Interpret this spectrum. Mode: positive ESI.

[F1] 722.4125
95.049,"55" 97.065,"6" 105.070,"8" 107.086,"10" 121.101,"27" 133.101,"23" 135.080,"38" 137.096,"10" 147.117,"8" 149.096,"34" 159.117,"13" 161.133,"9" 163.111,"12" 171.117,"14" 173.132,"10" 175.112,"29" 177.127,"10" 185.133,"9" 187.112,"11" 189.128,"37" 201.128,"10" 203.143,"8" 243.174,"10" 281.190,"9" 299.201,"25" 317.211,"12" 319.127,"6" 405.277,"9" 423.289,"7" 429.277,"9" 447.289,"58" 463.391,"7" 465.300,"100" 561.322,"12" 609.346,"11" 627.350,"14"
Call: Likely formula C38H56O12 ([M+NH4]+, ion C38H60NO12+). tR 4.3 min.
Fragment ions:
95.049: C6H7O+
97.065: C6H9O+
105.070: C8H9+
107.086: C8H11+
133.101: C10H13+
135.080: C9H11O+
137.096: C9H13O+
147.117: C11H15+
149.096: C10H13O+
159.117: C12H15+
161.133: C12H17+
163.111: C11H15O+
171.117: C13H15+
173.132: C13H17+
175.112: C12H15O+
177.127: C12H17O+
185.133: C14H17+
187.112: C13H15O+
189.128: C13H17O+
201.128: C14H17O+
203.143: C14H19O+
243.174: C17H23O+
281.190: C20H25O+
299.201: C20H27O2+
317.211: C20H29O3+
405.277: C28H37O2+
423.289: C28H39O3+
465.300: C30H41O4+
561.322: C35H45O6+ (loss of C3H15NO6)

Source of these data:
Species: Cucumis melo
Acquired on: Q Exactive
Study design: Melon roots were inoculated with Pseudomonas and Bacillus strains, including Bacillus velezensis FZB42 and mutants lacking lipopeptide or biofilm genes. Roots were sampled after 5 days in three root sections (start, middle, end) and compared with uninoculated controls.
Material: root, start section
Time: 5 days
Treatment: uninoculated control
Dataset: bacterized roots
Accession: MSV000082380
